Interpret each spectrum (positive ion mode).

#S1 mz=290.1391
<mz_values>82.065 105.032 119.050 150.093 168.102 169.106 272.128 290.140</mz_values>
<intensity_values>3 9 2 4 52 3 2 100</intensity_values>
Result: C16H19NO4, seen as [M+H]+. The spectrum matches Benzoylecgonine, C1(C(=O)O)C(OC(=O)c2ccccc2)CC2CCC1N2C (MSI level 2). Compound class: Benzenoids > Benzene and substituted derivatives. RT = 179 s.
Fragment ions: 290.140 precursor | 272.128 C16H18NO3+ (loss of H2O) | 168.102 C9H14NO2+ from *C1CC2CCC(C1C(=O)O)N2C | 150.093 C9H12NO+ | 119.050 C8H7O+ | 82.065 C5H8N+

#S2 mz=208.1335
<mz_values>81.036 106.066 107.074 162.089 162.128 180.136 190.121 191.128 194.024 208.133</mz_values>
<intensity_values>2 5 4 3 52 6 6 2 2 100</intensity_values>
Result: Ion formula C12H18NO2+; adduct and structure open. RT = 183 s.
Fragment ions: 208.133 precursor | 162.128 C11H16N+ (loss of CH2O2) | 106.066 C7H8N+

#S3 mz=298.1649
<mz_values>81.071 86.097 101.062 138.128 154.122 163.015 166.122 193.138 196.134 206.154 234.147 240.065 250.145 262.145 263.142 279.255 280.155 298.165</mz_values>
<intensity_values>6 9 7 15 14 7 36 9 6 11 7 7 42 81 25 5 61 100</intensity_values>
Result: Ion formula C15H24NO5+; adduct and structure open. RT = 198 s.
Fragment ions: 298.165 precursor | 280.155 C15H22NO4+ (loss of H2O) | 262.145 C15H20NO3+ (loss of 2 H2O) | 250.145 C14H20NO3+ (loss of CH4O2) | 206.154 C13H20NO+ (loss of C2H4O4) | 196.134 C11H18NO2+ | 166.122 C10H16NO+ | 138.128 C9H16N+ | 86.097 C5H12N+ | 81.071 C6H9+

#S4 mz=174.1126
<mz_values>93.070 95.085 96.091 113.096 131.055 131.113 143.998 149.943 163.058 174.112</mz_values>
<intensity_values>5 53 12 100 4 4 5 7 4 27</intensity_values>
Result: Ion formula C8H16NO3+; adduct and structure open. RT = 210 s.
Fragment ions: 174.112 precursor | 113.096 C7H13O+ (loss of CH3NO2) | 95.085 C7H11+ (loss of CH5NO3) | 93.070 C7H9+ (loss of CH7NO3)

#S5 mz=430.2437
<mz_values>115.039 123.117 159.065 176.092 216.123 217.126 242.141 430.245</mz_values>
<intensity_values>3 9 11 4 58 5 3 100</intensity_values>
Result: Ion C21H36NO8+, likely [M+H]+ of C21H35NO8; structure open. Class: Carboxylic acids and derivatives. RT = 212 s.
Chance of each structure for C21H35NO8 [M+H]+: COC(=O)CCC(=O)OCCN1C(C)(C)CC(OC(=O)CCC(=O)OC)CC1(C)C (55%) | none of these (45%)
Fragment ions: 430.245 precursor | 216.123 C10H18NO4+ | 176.092 C7H14NO4+ | 159.065 C7H11O4+ | 123.117 C9H15+ | 115.039 C5H7O3+

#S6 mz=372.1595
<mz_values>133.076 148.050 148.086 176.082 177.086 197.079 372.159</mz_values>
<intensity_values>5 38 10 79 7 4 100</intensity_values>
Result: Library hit: Trazodone; C19H22ClN5O; [M+H]+; O=c1n(CCCN2CCN(c3cccc(Cl)c3)CC2)nc2ccccn12. Compound class: Organoheterocyclic compounds / Diazinanes. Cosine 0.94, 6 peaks. RT = 238 s.
Fragment ions: 372.159 precursor | 176.082 C9H10N3O+ from *CCCn1nc2ccccn2c1=O | 148.086 C8H10N3+ | 148.050 C7H6N3O+ from *Cn1nc2ccccn2c1=O | 133.076 C8H9N2+

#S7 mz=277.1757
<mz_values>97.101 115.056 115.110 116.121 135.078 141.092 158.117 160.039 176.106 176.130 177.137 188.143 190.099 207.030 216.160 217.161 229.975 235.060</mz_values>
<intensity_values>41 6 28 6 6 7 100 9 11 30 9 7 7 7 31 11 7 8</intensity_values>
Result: Ion C12H25N2O5+, likely [M+H]+ of C12H24N2O5; structure open. Class: Carboxylic acids and derivatives. RT = 245 s.
Chance of each structure for C12H24N2O5 [M+H]+: CCCC(C)(COC(N)=O)COC(=O)NC(C)CO (in silico) (21%) | CCCC(C)(COC(N)=O)COC(=O)NC(C)(C)O (5%) | none of these (74%)
Fragment ions: 216.160 C11H22NO3+ (loss of CH3NO2) | 158.117 C8H16NO2+ | 141.092 C8H13O2+ | 97.101 C7H13+

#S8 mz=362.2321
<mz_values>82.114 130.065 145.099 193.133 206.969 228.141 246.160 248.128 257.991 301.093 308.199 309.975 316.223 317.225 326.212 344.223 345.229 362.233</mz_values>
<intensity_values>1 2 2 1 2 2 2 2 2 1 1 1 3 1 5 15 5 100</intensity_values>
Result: Ion formula C21H32NO4+; adduct and structure open. RT = 265 s.
Fragment ions: 362.233 precursor | 344.223 C21H30NO3+ (loss of H2O) | 326.212 C21H28NO2+ (loss of 2 H2O) | 248.128 C14H18NO3+ | 130.065 C9H8N+

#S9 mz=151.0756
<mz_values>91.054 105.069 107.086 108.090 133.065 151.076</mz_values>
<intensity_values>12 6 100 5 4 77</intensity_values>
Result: Ion formula C9H11O2+; adduct and structure open. Class: Benzene and substituted derivatives. RT = 293 s.
Fragment ions: 151.076 precursor | 133.065 C9H9O+ (loss of H2O) | 107.086 C8H11+ (loss of CO2) | 91.054 C7H7+ (loss of C2H4O2)

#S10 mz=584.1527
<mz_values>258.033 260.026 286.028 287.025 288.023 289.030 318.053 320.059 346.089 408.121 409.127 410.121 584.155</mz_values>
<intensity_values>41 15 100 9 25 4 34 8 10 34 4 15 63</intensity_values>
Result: Ion C26H31ClNO12+, likely [M+H]+ of C26H30ClNO12; structure open. Class: Organooxygen compounds. RT = 302 s.
Chance of each structure for C26H30ClNO12 [M+H]+: CCOC(=O)c1c(COCCOC2OC(C(=O)O)C(O)C(O)C2O)nc(C)c(C(=O)OC)c1-c1ccccc1Cl (in silico) (11%) | none of these (89%)
Fragment ions: 584.155 precursor | 410.121 C16H25ClNO9+ | 408.121 C20H23ClNO6+ | 346.089 C11H21ClNO9+ | 318.053 C16H13ClNO4+ | 286.028 C15H9ClNO3+ | 258.033 C14H9ClNO2+

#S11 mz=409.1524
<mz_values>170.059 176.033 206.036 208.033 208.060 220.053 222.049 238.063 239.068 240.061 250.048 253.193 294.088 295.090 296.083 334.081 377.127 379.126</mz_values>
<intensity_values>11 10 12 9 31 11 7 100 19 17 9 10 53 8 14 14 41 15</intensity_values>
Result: C20H25ClN2O5, seen as [M+H]+; assigned to amlodipine, CCOC(=O)C1=C(COCCN)NC(C)=C(C(=O)OC)C1c1ccccc1Cl. RT = 308 s.
Chance of each structure for C20H25ClN2O5 [M+H]+: amlodipine, CCOC(=O)C1=C(COCCN)NC(C)=C(C(=O)OC)C1c1ccccc1Cl (90%) | none of these (10%)
Fragment ions: 377.127 C19H22ClN2O4+ (loss of CH4O) | 296.083 C18H15ClNO+ | 250.048 C9H13ClNO5+ | 238.063 C12H13ClNO2+ | 220.053 C12H11ClNO+ | 208.060 C10H10NO4+ | 206.036 C11H9ClNO+ | 170.059 C5H13ClNO3+

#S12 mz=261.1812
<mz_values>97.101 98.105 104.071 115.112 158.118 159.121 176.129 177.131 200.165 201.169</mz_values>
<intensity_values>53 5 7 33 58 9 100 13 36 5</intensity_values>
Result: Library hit: Carisoprodol; C12H24N2O4; [M+H]+; C(C)(CCC)(COC(N)=O)COC(=O)NC(C)C. Compound class: Carboxylic acids and derivatives. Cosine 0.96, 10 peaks. RT = 315 s.
Fragment ions: 200.165 C11H22NO2+ from *CC(C)(CCC)COC(=O)NC(C)C | 176.129 C8H18NO3+ from *OCC(C)(CCC)COC(N)=O | 158.118 C8H16NO2+ from *CC(C)(CCC)COC(N)=O | 115.112 C7H15O+ | 104.071 C4H10NO2+ from *OC(=O)NC(C)C | 97.101 C7H13+

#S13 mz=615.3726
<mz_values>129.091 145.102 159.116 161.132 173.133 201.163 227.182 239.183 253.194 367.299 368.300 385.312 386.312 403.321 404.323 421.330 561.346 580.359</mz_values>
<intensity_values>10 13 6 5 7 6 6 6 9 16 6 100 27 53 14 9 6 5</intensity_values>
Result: Ion C32H55O11+, likely [M+H]+ of C32H54O11; structure open. Class: Steroids and steroid derivatives. RT = 327 s.
Fragment ions: 403.321 C26H43O3+ | 385.312 C26H41O2+ | 173.133 C13H17+ | 161.132 C12H17+ | 159.116 C12H15+ | 145.102 C11H13+ | 129.091 C7H13O2+

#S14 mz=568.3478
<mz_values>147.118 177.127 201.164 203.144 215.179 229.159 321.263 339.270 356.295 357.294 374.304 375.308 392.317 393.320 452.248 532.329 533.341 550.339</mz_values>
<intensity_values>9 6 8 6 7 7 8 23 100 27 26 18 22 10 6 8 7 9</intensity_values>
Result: Ion C30H50NO9+, likely [M+H]+ of C30H49NO9; structure open. Class: Steroids and steroid derivatives. RT = 339 s.
Chance of each structure for C30H49NO9 [M+H]+: CC(CCC(N)=O)C1CCC2C3CCC4CC(OC5OC(C(=O)O)C(O)C(O)C5O)CCC4(C)C3CC(O)C12C (in silico) (12%) | none of these (88%)
Fragment ions: 550.339 C30H48NO8+ (loss of H2O) | 532.329 C30H46NO7+ (loss of 2 H2O) | 392.317 C24H42NO3+ | 356.295 C24H38NO+ | 321.263 C17H37O5+ | 229.159 C16H21O+ | 215.179 C16H23+ | 203.144 C14H19O+ | 201.164 C15H21+ | 177.127 C12H17O+

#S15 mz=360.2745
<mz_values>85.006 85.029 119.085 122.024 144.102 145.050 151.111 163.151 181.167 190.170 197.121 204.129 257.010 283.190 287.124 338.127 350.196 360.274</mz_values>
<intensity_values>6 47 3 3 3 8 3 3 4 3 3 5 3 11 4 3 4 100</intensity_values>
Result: Fragments are those of a acylcarnitine. Mass fits CAR 12:0;O, C19H37NO5, as [M+H]+. RT = 340 s.
Fragment ions: 360.274 precursor | 283.190 C16H27O4+ (loss of C3H11NO) | 151.111 C10H15O+ | 145.050 C6H9O4+ | 144.102 C7H14NO2+ | 122.024 C6H4NO2+ | 119.085 C9H11+ | 85.029 C4H5O2+

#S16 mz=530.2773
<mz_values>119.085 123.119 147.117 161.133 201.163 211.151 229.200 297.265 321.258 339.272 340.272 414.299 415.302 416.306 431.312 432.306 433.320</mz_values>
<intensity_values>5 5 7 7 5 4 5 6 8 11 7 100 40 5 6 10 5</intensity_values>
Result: Ion formula C26H44NO8S+; adduct and structure open. Class: Steroids and steroid derivatives. RT = 341 s.
Fragment ions: 339.272 C21H39OS+ | 321.258 C24H33+ | 201.163 C15H21+ | 161.133 C12H17+ | 147.117 C11H15+

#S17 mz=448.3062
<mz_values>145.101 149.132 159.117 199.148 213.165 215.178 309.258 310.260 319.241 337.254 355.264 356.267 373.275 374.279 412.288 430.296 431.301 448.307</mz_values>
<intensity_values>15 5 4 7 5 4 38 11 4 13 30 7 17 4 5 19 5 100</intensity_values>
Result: Ion C26H42NO5+, likely [M+H]+ of C26H41NO5; structure open. Class: Steroids and steroid derivatives. RT = 354 s.
Chance of each structure for C26H41NO5 [M+H]+: CC(CCC(=O)NCC(=O)O)C1CCC2C3CCC4CC(O)CCC4(C)C3CC(=O)C12C (in silico) (15%) | 7-oxo-glycolithocholate, CC(CCC(=O)NCC(=O)O)C1CCC2C3C(=O)CC4CC(O)CCC4(C)C3CCC12C (3%) | none of these (82%)
Fragment ions: 448.307 precursor | 430.296 C26H40NO4+ (loss of H2O) | 373.275 C24H37O3+ (loss of C2H5NO2) | 355.264 C24H35O2+ (loss of C2H7NO3) | 337.254 C24H33O+ | 309.258 C23H33+ | 213.165 C16H21+ | 199.148 C15H19+ | 159.117 C12H15+ | 149.132 C11H17+ | 145.101 C11H13+

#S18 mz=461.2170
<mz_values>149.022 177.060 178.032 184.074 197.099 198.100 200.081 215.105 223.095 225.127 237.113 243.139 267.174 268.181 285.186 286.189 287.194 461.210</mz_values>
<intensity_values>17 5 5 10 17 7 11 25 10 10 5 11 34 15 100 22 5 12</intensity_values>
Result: Ion formula C25H33O8+; adduct and structure open. RT = 359 s.
Fragment ions: 285.186 C19H25O2+ | 267.174 C19H23O+ | 243.139 C16H19O2+ | 237.113 C13H17O4+ | 184.074 C9H12O4+•

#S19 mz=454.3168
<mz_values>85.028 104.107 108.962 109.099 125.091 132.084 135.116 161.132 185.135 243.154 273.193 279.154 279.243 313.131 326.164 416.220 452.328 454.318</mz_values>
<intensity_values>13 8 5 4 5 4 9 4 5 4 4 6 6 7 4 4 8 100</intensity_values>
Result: Level 3: CAR 18:3;O2 | C25H43NO6 | [M+H]+. RT = 365 s.
Fragment ions: 454.318 precursor | 161.132 C12H17+ | 135.116 C10H15+ | 104.107 C5H14NO+ | 85.028 C4H5O2+

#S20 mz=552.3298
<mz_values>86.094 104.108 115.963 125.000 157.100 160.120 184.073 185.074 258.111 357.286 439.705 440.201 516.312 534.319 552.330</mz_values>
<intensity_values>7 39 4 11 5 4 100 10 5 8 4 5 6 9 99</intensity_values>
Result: Ion formula C26H51NO9P+; adduct and structure open. RT = 372 s.
Fragment ions: 552.330 precursor | 534.319 C26H49NO8P+ (loss of H2O) | 258.111 C8H21NO6P+ | 184.073 C5H15NO4P+ | 157.100 C12H13+ | 125.000 C2H6O4P+ | 104.108 C5H14NO+

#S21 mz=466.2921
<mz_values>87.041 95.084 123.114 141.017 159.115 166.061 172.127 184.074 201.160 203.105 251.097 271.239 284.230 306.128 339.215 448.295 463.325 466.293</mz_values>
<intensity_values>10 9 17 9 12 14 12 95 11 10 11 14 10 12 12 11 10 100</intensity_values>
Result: Level 3: LPC 14:1 | C22H44NO7P | [M+H]+. RT = 394 s.
Fragment ions: 466.293 precursor | 184.074 C5H15NO4P+

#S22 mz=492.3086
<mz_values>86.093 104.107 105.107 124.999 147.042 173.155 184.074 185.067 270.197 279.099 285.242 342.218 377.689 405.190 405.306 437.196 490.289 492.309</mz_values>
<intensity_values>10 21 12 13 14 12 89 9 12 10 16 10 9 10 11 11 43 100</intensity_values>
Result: Fragments are those of a lysophosphatidylcholine. Mass fits LPC 16:2, C24H46NO7P, as [M+H]+. RT = 415 s.
Fragment ions: 492.309 precursor | 342.218 C18H33NO3P+ | 285.242 C17H33O3+ | 279.099 C11H20O6P+ | 270.197 C19H26O+• | 184.074 C5H15NO4P+ | 173.155 C10H21O2+ | 104.107 C5H14NO+

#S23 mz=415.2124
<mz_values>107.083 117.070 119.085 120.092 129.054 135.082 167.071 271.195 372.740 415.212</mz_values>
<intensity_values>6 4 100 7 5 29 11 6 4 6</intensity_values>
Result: Ion formula C24H31O6+; adduct and structure open. RT = 417 s.
Fragment ions: 415.212 precursor | 167.071 C9H11O3+ | 119.085 C9H11+ | 117.070 C9H9+

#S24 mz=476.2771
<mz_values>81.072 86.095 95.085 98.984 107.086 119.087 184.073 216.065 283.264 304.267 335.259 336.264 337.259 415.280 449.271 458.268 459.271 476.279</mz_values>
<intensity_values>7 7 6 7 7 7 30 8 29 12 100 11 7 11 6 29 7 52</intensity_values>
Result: Ion formula C23H43NO7P+; adduct and structure open. Class: Glycerophospholipids. RT = 429 s.
Fragment ions: 476.279 precursor | 458.268 C23H41NO6P+ (loss of H2O) | 335.259 C21H35O3+ | 283.264 C18H35O2+ | 216.065 C12H10NO3+ | 184.073 C5H15NO4P+ | 107.086 C8H11+ | 98.984 H4O4P+ | 95.085 C7H11+

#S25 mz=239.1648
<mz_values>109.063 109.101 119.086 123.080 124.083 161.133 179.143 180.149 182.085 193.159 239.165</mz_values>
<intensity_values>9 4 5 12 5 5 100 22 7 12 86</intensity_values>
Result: Ion formula C14H23O3+; adduct and structure open. RT = 468 s.
Chance of each structure for C14H22O3 [M+H]+: CC(=O)OC1C(=O)CCC2(C)CCCCC12C (10%) | (4,4,6,7-tetramethyl-2-oxo-7-bicyclo[4.2.0]octanyl) acetate, CC(=O)OC1(C)CC2C(=O)CC(C)(C)CC21C (7%) | COC1=C2CCCCC2(C)CCC1OC(C)=O (6%) | none of these (77%)
Fragment ions: 239.165 precursor | 193.159 C13H21O+ (loss of CH2O2) | 179.143 C12H19O+ (loss of C2H4O2) | 161.133 C12H17+ (loss of C2H6O3) | 119.086 C9H11+ | 109.101 C8H13+

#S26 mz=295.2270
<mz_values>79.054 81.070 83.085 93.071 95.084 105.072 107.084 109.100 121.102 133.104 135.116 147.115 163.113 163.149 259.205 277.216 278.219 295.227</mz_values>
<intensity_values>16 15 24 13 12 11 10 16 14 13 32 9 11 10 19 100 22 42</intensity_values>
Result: Ion formula C18H31O3+; adduct and structure open. RT = 470 s.
Fragment ions: 295.227 precursor | 277.216 C18H29O2+ (loss of H2O) | 259.205 C18H27O+ (loss of 2 H2O) | 163.149 C12H19+ | 163.113 C11H15O+ | 135.116 C10H15+ | 121.102 C9H13+ | 93.071 C7H9+ | 83.085 C6H11+ | 81.070 C6H9+ | 79.054 C6H7+

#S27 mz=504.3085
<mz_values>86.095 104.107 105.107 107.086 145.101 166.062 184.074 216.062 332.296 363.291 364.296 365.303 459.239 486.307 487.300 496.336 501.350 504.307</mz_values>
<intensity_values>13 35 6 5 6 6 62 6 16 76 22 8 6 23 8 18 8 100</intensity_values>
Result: Ion formula C25H47NO7P+; adduct and structure open. Class: Glycerophospholipids. RT = 473 s.
Fragment ions: 504.307 precursor | 363.291 C23H39O3+ | 332.296 C22H38NO+ | 184.074 C5H15NO4P+ | 145.101 C11H13+ | 107.086 C8H11+ | 104.107 C5H14NO+

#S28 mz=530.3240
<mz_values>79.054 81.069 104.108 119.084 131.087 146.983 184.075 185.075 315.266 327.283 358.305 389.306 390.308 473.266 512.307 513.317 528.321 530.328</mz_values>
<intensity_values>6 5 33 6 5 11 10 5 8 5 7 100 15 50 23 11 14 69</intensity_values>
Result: Ion formula C27H49NO7P+; adduct and structure open. Class: Glycerophospholipids. RT = 492 s.
Fragment ions: 473.266 C24H42O7P+ (loss of C3H7N) | 389.306 C25H41O3+ | 184.075 C12H10NO+ | 104.108 C5H14NO+ | 81.069 C6H9+ | 79.054 C6H7+

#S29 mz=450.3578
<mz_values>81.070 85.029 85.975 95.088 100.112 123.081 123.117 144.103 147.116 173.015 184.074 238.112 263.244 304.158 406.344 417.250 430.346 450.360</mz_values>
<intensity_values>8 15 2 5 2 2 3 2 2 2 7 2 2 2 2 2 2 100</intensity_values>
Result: Lipid: CAR 20:3 (C27H47NO4, [M+H]+). RT = 497 s.
Fragment ions: 450.360 precursor | 406.344 C26H46O3+• | 184.074 C9H12O4+• | 147.116 C11H15+ | 144.103 C7H14NO2+ | 123.117 C9H15+ | 123.081 C8H11O+ | 100.112 C6H14N+ | 85.029 C4H5O2+ | 81.070 C6H9+

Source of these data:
Organism: Homo sapiens
Acquired on: maXis 4G
Study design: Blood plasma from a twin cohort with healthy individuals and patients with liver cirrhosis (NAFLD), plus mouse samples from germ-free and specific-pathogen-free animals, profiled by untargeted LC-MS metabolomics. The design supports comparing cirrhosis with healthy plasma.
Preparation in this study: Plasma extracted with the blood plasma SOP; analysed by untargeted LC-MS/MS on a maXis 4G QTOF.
Clinical group: healthy
Material: blood plasma
Data set: Nobel twin study blood plasma
Keywords: blood, serum, twins, NAFLD, Cirrhosis
